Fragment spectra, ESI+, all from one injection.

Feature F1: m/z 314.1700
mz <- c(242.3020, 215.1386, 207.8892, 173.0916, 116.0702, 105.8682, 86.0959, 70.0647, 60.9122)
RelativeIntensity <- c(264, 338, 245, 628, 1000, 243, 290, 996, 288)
ann <- c(NA, "C10H19N2O3+ loss of C4H5NO2", NA, "C7H13N2O3+", "C5H10NO2+", NA, "C5H12N+", "C4H8N+", NA)
ID: C14H24N3O5+; most likely C14H23N3O5 as [M+H]+. No structure assigned. Class: Polypeptides. RT 219 s. Collision energy 35.
Structure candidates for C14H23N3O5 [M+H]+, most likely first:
CC(C)CC(NC=O)C(=O)NCC(=O)N1CCCC1C(=O)O (in silico) 0.09
CCC(C)C(NC=O)C(=O)NCC(=O)N1CCCC1C(=O)O (in silico) 0.05
none of these 0.86

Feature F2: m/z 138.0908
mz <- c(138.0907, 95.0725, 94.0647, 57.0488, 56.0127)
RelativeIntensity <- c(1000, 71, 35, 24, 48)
ann <- c("C8H12NO+ precursor", NA, "C6H8N+ loss of C2H4O", NA, "C2H2NO+ loss of C6H10")
ID: Ion formula C8H12NO+; adduct and structure open. RT 219 s. Collision energy 35.
Structure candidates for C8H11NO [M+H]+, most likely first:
1,2,3,4,5,6-hexahydro-7H-cyclopenta[b]pyridin-7-one, O=C1CCC2=C1NCCC2 0.14
none of these 0.86

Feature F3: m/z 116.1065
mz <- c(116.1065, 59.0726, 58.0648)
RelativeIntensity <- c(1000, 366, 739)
ann <- c("C6H14NO+ precursor", NA, "C3H8N+ loss of C3H6O")
ID: Ion formula C6H14NO+; adduct and structure open. RT 219 s. Collision energy 35.

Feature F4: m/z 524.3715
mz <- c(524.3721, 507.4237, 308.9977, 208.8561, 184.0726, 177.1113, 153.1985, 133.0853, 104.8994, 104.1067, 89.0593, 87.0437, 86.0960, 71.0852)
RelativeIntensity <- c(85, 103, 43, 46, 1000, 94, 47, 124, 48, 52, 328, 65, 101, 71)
ann <- c("C26H55NO7P+ precursor", NA, NA, NA, "C5H15NO4P+", NA, NA, NA, NA, "C5H14NO+", NA, "C4H7O2+", "C5H12N+", "C5H11+")
ID: lysophosphatidylcholine; LPC 18:0; C26H54NO7P; [M+H]+. RT 220 s. Collision energy 35.

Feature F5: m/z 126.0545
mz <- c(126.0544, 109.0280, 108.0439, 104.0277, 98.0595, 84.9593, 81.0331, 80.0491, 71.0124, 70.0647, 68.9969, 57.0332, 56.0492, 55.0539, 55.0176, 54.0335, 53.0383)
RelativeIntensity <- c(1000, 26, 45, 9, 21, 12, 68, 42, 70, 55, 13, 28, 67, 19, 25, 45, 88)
ann <- c("C6H8NO2+ precursor", "C6H5O2+ loss of NH3", "C6H6NO+ loss of H2O", NA, "C5H8NO+ loss of CO", NA, "C5H5O+ loss of CH3NO", "C5H6N+ loss of CH2O2", "C3H3O2+ loss of C3H5N", "C4H8N+ loss of C2O2", "C3HO2+ loss of C3H7N", "C3H5O+ loss of C3H3NO", "C3H6N+ loss of C3H2O2", "C4H7+ loss of C2HNO2", "C3H3O+ loss of C3H5NO", "C3H4N+ loss of C3H4O2", "C4H5+ loss of C2H3NO2")
ID: Ion formula C6H8NO2+; adduct and structure open. Possibly formed in the source. RT 220 s. Collision energy 35.

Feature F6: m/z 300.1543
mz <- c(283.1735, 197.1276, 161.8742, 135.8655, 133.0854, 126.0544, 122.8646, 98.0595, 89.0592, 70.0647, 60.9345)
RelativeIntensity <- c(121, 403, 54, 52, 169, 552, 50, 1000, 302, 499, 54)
ann <- c(NA, "C10H17N2O2+", NA, NA, "C6H13O3+", "C6H8NO2+", NA, "C5H8NO+", "C4H9O2+", "C4H8N+", NA)
ID: C13H22N3O5+; most likely C13H21N3O5 as [M+H]+. No structure assigned. Class: Carboxylic acids and derivatives. RT 220 s. Collision energy 35.
Structure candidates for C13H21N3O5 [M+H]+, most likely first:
CC(C)C(NC(=O)C1CCCN1C=O)C(=O)NCC(=O)O (in silico) 0.14
CC(C)C(NC(=O)CNC(=O)C1CCCN1C=O)C(=O)O (in silico) 0.07
none of these 0.79

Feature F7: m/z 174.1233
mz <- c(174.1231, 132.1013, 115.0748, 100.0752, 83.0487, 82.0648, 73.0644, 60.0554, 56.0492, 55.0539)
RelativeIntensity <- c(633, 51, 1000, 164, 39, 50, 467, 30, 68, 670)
ann <- c("C7H16N3O2+ precursor", "C6H14NO2+ loss of CH2N2", "C6H11O2+ loss of CH5N3", "C5H10NO+ loss of C2H6N2O", NA, "C5H8N+ loss of C2H8N2O2", "C4H9O+", NA, "C3H6N+", "C4H7+")
ID: C7H16N3O2+; most likely C7H15N3O2 as [M+H]+. No structure assigned. RT 222 s. Collision energy 35.

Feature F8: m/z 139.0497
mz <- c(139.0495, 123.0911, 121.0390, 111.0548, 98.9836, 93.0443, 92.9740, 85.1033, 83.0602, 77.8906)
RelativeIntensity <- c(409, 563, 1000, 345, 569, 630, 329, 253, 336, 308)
ann <- c("C6H7N2O2+ precursor", NA, "C6H5N2O+ loss of H2O", "C5H7N2O+ loss of CO", NA, "C5H5N2+ loss of CH2O2", NA, NA, "C4H7N2+ loss of C2O2", NA)
ID: C6H7N2O2+; most likely C6H6N2O2 as [M+H]+. No structure assigned. RT 222 s. Collision energy 35.
Structure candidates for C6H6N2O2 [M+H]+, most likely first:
Urocanic acid, O=C(O)C=Cc1cnc[nH]1 0.18
2-aminonicotinic acid, Nc1ncccc1C(=O)O 0.04
none of these 0.78

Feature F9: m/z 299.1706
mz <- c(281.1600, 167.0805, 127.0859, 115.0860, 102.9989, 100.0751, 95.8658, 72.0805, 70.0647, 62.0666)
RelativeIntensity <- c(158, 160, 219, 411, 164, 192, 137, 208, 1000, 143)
ann <- c("C13H21N4O3+ loss of H2O", "C8H11N2O2+", "C6H11N2O+", "C5H11N2O+", NA, "C5H10NO+", NA, "C4H10N+", "C4H8N+", NA)
ID: C13H23N4O4+; most likely C13H22N4O4 as [M+H]+. No structure assigned. RT 222 s. Collision energy 35.
Structure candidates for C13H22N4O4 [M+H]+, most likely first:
CC(C)C(NC=O)C(=O)NCC(=O)N1CCCC1C(N)=O (in silico) 0.13
none of these 0.87

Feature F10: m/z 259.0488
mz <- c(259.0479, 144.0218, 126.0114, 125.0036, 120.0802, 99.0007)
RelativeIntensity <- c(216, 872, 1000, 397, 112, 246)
ann <- c("C8H11N4O4S+ precursor", "C4H6N3OS+", "C4H4N3S+", "C4H3N3S+•", NA, "C3H3N2S+")
ID: C8H11N4O4S+; most likely C8H10N4O4S as [M+H]+. No structure assigned. RT 223 s. Collision energy 35.
Structure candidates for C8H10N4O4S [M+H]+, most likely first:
CON=C(C(=O)NCC(=O)O)c1csc(N)n1 (in silico) 0.06
CC(NC(=O)C(=NO)c1csc(N)n1)C(=O)O (in silico) 0.05
none of these 0.89

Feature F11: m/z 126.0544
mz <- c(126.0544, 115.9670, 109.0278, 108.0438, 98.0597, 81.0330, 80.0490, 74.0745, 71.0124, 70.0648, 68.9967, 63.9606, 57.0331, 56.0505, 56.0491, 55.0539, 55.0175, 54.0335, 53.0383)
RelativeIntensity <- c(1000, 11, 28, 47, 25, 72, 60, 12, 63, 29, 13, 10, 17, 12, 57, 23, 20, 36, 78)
ann <- c("C6H8NO2+ precursor", NA, "C6H5O2+ loss of NH3", "C6H6NO+ loss of H2O", "C5H8NO+ loss of CO", "C5H5O+ loss of CH3NO", "C5H6N+ loss of CH2O2", NA, "C3H3O2+ loss of C3H5N", "C4H8N+ loss of C2O2", "C3HO2+ loss of C3H7N", NA, "C3H5O+ loss of C3H3NO", NA, "C3H6N+ loss of C3H2O2", "C4H7+ loss of C2HNO2", "C3H3O+ loss of C3H5NO", "C3H4N+ loss of C3H4O2", "C4H5+ loss of C2H3NO2")
ID: Ion formula C6H8NO2+; adduct and structure open. RT 223 s. Collision energy 35.

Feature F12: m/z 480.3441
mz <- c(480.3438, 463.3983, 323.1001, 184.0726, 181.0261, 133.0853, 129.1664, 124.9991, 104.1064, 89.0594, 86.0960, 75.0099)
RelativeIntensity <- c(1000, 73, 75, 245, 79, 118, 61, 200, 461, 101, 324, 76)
ann <- c("C24H51NO6P+ precursor", NA, NA, "C5H15NO4P+", "C5H10O5P+", NA, NA, "C2H6O4P+", "C5H14NO+", NA, "C5H12N+", NA)
ID: C24H51NO6P+; most likely C24H50NO6P as [M+H]+. No structure assigned. Class: Glycerophospholipids. RT 225 s. Collision energy 35.

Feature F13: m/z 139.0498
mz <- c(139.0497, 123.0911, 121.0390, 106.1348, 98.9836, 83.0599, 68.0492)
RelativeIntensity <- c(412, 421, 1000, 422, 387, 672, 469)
ann <- c("C6H7N2O2+ precursor", NA, "C6H5N2O+ loss of H2O", NA, NA, "C4H7N2+ loss of C2O2", "C4H6N+ loss of C2HNO2")
ID: C6H7N2O2+; most likely C6H6N2O2 as [M+H]+. No structure assigned. RT 226 s. Collision energy 35.
Structure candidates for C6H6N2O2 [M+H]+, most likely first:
Urocanic acid, O=C(O)C=Cc1cnc[nH]1 0.22
2-aminonicotinic acid, Nc1ncccc1C(=O)O 0.08
none of these 0.70

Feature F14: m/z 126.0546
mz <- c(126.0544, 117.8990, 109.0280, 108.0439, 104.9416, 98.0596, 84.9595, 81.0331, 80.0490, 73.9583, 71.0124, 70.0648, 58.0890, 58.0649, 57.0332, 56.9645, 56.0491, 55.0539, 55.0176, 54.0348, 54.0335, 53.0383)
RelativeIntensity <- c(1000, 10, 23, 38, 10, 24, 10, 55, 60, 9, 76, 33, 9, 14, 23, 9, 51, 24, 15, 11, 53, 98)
ann <- c("C6H8NO2+ precursor", NA, "C6H5O2+ loss of NH3", "C6H6NO+ loss of H2O", NA, "C5H8NO+ loss of CO", NA, "C5H5O+ loss of CH3NO", "C5H6N+ loss of CH2O2", NA, "C3H3O2+ loss of C3H5N", "C4H8N+ loss of C2O2", NA, NA, "C3H5O+ loss of C3H3NO", NA, "C3H6N+ loss of C3H2O2", "C4H7+ loss of C2HNO2", "C3H3O+ loss of C3H5NO", NA, "C3H4N+ loss of C3H4O2", "C4H5+ loss of C2H3NO2")
ID: Ion formula C6H8NO2+; adduct and structure open. RT 226 s. Collision energy 35.

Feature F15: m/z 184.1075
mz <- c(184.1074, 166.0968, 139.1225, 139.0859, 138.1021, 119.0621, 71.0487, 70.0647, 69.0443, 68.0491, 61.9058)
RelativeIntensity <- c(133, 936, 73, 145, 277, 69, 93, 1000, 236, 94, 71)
ann <- c("C8H14N3O2+ precursor", "C8H12N3O+ loss of H2O", NA, "C7H11N2O+ loss of CH3NO", "C7H12N3+ loss of CH2O2", NA, "C4H7O+", "C4H8N+", "C3H5N2+", "C4H6N+", NA)
ID: Ion formula C8H14N3O2+; adduct and structure open. RT 227 s. Collision energy 35.

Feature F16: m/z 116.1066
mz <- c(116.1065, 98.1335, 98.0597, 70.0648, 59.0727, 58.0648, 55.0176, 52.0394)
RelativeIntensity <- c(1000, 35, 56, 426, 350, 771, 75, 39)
ann <- c("C6H14NO+ precursor", NA, NA, "C4H8N+ loss of C2H6O", NA, "C3H8N+ loss of C3H6O", "C3H3O+ loss of C3H11N", NA)
ID: Ion formula C6H14NO+; adduct and structure open. RT 228 s. Collision energy 35.
Structure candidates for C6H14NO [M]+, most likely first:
Acetonyltrimethylammonium, CC(=O)C[N+](C)(C)C 0.36
2-methoxyethenyl(trimethyl)azanium, COC=C[N+](C)(C)C 0.04
trimethyl(prop-2-enoxy)azanium, C=CCO[N+](C)(C)C 0.03
none of these 0.57

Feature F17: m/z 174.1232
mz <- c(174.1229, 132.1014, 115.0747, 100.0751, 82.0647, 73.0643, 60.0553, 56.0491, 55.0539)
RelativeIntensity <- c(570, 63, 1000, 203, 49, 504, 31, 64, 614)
ann <- c("C7H16N3O2+ precursor", "C6H14NO2+ loss of CH2N2", "C6H11O2+ loss of CH5N3", "C5H10NO+ loss of C2H6N2O", "C5H8N+ loss of C2H8N2O2", "C4H9O+", NA, "C3H6N+", "C4H7+")
ID: C7H16N3O2+; most likely C7H15N3O2 as [M+H]+. No structure assigned. RT 228 s. Collision energy 35.

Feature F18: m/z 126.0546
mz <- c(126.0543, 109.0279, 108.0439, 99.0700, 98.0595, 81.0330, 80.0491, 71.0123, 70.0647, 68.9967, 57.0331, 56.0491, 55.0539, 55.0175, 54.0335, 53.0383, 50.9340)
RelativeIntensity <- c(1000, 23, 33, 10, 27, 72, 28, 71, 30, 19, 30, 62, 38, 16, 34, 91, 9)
ann <- c("C6H8NO2+ precursor", "C6H5O2+ loss of NH3", "C6H6NO+ loss of H2O", NA, "C5H8NO+ loss of CO", "C5H5O+ loss of CH3NO", "C5H6N+ loss of CH2O2", "C3H3O2+ loss of C3H5N", "C4H8N+ loss of C2O2", "C3HO2+ loss of C3H7N", "C3H5O+ loss of C3H3NO", "C3H6N+ loss of C3H2O2", "C4H7+ loss of C2HNO2", "C3H3O+ loss of C3H5NO", "C3H4N+ loss of C3H4O2", "C4H5+ loss of C2H3NO2", NA)
ID: C6H8NO2+; most likely C6H7NO2 as [M+H]+. No structure assigned. RT 229 s. Collision energy 35.
Structure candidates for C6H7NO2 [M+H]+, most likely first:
2-methyl-4H-1,4-oxazepin-5-one, CC1=CNC(=O)C=CO1 0.06
Cc1occc(=O)c1N (in silico) 0.04
Cc1c(N)occc1=O (in silico) 0.03
none of these 0.87

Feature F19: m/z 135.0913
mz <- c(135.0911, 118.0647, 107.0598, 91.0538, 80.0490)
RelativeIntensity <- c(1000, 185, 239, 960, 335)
ann <- c("C8H11N2+ precursor", "C8H8N+ loss of NH3", "C6H7N2+ loss of C2H4", "C7H7+ loss of CH4N2", "C5H6N+ loss of C3H5N")
ID: C8H11N2+; most likely C8H10N2 as [M+H]+. No structure assigned. Class: Benzene and substituted derivatives. RT 229 s. Collision energy 35.
Structure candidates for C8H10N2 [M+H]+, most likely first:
Benzeneethanimidamide, N=C(N)Cc1ccccc1 0.46
none of these 0.54

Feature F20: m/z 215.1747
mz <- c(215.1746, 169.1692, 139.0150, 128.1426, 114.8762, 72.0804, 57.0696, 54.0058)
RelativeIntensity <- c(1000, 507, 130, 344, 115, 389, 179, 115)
ann <- c("C11H23N2O2+ precursor", "C10H21N2+ loss of CH2O2", NA, "C8H18N+ loss of C3H5NO2", NA, "C4H10N+", "C4H9+", NA)
ID: C11H23N2O2+; most likely C11H22N2O2 as [M+H]+. No structure assigned. RT 230 s. Collision energy 35.
Structure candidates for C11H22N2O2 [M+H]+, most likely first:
CCCCN(CCCC)N=C(C)C(=O)O (in silico) 0.18
2-[(dibutylamino)methylideneamino]acetic acid, CCCCN(C=NCC(=O)O)CCCC 0.05
2-(octylhydrazinylidene)propanoic acid, CCCCCCCCNN=C(C)C(=O)O 0.05
2-(2-ethylhexylhydrazinylidene)propanoic acid, CCCCC(CC)CNN=C(C)C(=O)O 0.04
none of these 0.68

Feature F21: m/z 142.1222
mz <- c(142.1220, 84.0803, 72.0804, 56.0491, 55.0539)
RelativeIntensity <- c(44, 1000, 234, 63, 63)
ann <- c("C8H16NO+ precursor", "C5H10N+ loss of C3H6O", "C4H10N+ loss of C4H6O", "C3H6N+ loss of C5H10O", "C4H7+ loss of C4H9NO")
ID: Ion formula C8H16NO+; adduct and structure open. RT 230 s. Collision energy 35.

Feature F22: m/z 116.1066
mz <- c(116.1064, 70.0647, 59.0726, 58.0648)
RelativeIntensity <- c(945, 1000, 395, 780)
ann <- c("C6H14NO+ precursor", "C4H8N+ loss of C2H6O", NA, "C3H8N+ loss of C3H6O")
ID: Ion formula C6H14NO+; adduct and structure open. RT 231 s. Collision energy 35.
Structure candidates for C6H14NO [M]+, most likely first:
Acetonyltrimethylammonium, CC(=O)C[N+](C)(C)C 0.34
none of these 0.66

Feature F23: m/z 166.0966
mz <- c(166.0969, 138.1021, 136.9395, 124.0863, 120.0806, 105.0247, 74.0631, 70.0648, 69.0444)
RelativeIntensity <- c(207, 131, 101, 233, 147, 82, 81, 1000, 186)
ann <- c("C8H12N3O+ precursor", "C7H12N3+ loss of CO", NA, "C6H10N3+ loss of C2H2O", NA, NA, NA, "C4H8N+ loss of C4H4N2O", "C3H5N2+ loss of C5H7NO")
ID: Ion formula C8H12N3O+; adduct and structure open. RT 231 s. Collision energy 35.

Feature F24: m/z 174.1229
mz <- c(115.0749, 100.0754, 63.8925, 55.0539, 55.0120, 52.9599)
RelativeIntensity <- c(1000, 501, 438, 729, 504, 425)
ann <- c("C6H11O2+ loss of CH5N3", "C5H10NO+ loss of C2H6N2O", NA, "C4H7+", NA, NA)
ID: Ion formula C7H16N3O2+; adduct and structure open. RT 232 s. Collision energy 35.
Structure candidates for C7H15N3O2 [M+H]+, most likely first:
methyl 5-(diaminomethylideneamino)pentanoate, COC(=O)CCCCN=C(N)N (in silico) 0.18
none of these 0.82

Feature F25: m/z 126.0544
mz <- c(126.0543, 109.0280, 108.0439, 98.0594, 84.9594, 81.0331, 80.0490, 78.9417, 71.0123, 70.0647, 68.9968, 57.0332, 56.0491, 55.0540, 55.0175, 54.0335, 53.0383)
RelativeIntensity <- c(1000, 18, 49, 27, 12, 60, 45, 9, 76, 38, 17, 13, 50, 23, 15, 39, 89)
ann <- c("C6H8NO2+ precursor", "C6H5O2+ loss of NH3", "C6H6NO+ loss of H2O", "C5H8NO+ loss of CO", NA, "C5H5O+ loss of CH3NO", "C5H6N+ loss of CH2O2", NA, "C3H3O2+ loss of C3H5N", "C4H8N+ loss of C2O2", "C3HO2+ loss of C3H7N", "C3H5O+ loss of C3H3NO", "C3H6N+ loss of C3H2O2", "C4H7+ loss of C2HNO2", "C3H3O+ loss of C3H5NO", "C3H4N+ loss of C3H4O2", "C4H5+ loss of C2H3NO2")
ID: Ion formula C6H8NO2+; adduct and structure open. Possibly formed in the source. RT 232 s. Collision energy 35.

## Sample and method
Source: Homo sapiens
Acquired on: Obitrap ID-X Tribrid
Run details: clinical group: deceased body donor; time: 2-10 days (fresh, pre-placement); decomposition stage: Fresh; material: tibial bone; method: HILIC, positive ESI, metabolomics
Project: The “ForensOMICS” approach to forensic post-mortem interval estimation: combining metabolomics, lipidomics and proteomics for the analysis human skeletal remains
